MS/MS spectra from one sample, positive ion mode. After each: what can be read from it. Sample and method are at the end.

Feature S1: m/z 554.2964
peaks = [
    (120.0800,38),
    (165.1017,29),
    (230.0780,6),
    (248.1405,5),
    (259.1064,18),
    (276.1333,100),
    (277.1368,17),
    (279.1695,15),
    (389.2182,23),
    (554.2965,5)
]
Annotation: Likely formula C29H39N5O6 ([M+H]+, ion C29H40N5O6+). Estimated probability 0.99. tR 264 s.
Chance of each structure for C29H39N5O6 [M+H]+: CC(C)CC(NC(=O)C(CCC(N)=O)NC(=O)C(N)Cc1ccccc1)C(=O)NC(Cc1ccccc1)C(=O)O (in silico), p=0.15; CCC(C)C(NC(=O)C(CCC(N)=O)NC(=O)C(N)Cc1ccccc1)C(=O)NC(Cc1ccccc1)C(=O)O (in silico), p=0.06; other, p=0.79
Peak assignments: m/z 554.2965 precursor; m/z 389.2182 C20H29N4O4+; m/z 279.1695 C15H23N2O3+; m/z 276.1333 C14H18N3O3+; m/z 259.1064 C14H15N2O3+; m/z 165.1017 C9H13N2O+; m/z 120.0800 C8H10N+

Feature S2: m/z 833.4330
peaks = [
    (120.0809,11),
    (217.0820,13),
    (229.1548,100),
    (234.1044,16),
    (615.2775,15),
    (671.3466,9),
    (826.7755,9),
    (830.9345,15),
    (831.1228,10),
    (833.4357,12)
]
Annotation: Unknown. tR 278 s.

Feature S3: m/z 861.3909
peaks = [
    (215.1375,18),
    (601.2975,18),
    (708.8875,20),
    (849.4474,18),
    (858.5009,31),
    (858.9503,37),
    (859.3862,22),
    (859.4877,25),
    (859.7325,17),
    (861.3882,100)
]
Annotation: Not annotated. tR 280 s.

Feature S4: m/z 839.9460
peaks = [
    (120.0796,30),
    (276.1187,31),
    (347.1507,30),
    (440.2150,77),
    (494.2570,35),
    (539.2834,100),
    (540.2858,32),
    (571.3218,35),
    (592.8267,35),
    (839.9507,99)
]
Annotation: Unknown. tR 281 s.

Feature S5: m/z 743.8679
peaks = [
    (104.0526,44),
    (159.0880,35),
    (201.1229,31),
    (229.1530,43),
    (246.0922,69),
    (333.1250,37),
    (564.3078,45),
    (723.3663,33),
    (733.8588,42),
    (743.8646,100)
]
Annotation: Unassigned. tR 282 s.

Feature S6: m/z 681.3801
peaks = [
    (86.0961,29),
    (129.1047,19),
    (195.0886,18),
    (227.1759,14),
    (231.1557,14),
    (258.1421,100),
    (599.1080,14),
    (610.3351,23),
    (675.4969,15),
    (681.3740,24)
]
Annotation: Unknown. tR 320 s.

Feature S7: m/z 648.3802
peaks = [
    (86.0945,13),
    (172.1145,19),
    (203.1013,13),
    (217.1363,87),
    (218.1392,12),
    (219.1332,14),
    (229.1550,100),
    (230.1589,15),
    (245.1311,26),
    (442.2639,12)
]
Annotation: Unknown. tR 321 s.

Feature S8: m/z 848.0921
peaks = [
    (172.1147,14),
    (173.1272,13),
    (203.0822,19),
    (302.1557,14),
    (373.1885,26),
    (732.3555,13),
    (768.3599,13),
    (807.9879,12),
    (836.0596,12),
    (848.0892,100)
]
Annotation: Not annotated. tR 326 s.

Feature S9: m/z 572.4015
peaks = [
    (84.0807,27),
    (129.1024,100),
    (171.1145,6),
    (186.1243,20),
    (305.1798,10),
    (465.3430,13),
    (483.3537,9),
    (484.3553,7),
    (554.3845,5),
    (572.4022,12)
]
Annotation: Likely formula C28H53N5O7 ([M+H]+, ion C28H54N5O7+). Estimated probability 0.96. tR 346 s.
Chance of each structure for C28H53N5O7 [M+H]+: CCCCCCCCCCCCCC(=O)NCC(=O)NC(CCCCN)C(=O)NC(CO)C(=O)NC(C)C(=O)O (in silico), p=0.12; other, p=0.88
Peak assignments: m/z 572.4022 precursor; m/z 483.3537 C25H47N4O5+ loss of C3H7NO2; m/z 465.3430 C25H45N4O4+; m/z 129.1024 C6H13N2O+; m/z 84.0807 C5H10N+

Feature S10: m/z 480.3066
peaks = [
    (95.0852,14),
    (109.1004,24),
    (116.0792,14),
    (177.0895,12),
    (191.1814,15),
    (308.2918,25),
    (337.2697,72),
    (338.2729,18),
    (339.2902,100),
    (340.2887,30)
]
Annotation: Fragments are those of a lysophosphatidylethanolamine. Mass fits LPE 18:1, C23H46NO7P, as [M+H]+. tR 376 s.
Peak assignments: m/z 109.1004 C8H13+; m/z 95.0852 C7H11+

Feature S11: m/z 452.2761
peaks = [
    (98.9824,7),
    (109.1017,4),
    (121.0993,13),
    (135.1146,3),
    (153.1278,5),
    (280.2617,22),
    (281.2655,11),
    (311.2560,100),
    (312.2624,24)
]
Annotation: Fragments are those of a lysophosphatidylethanolamine. Mass fits LPE 16:1, C21H42NO7P, as [M+H]+. The chain is known only by its carbons and double bonds. tR 379 s.
Peak assignments: m/z 153.1278 C10H17O+; m/z 109.1017 C8H13+

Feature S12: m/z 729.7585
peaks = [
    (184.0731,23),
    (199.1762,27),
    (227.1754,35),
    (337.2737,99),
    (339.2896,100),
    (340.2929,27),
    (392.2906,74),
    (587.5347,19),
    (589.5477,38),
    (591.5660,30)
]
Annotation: Not annotated. tR 380 s.

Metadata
Organism or sample type: Homo sapiens
MS platform: maXis
Material: sputum
Clinical group: cystic fibrosis
Method: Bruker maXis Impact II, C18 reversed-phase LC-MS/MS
Extract: ethyl acetate and methanol
Project: Longitudinal CF Sputum Samples
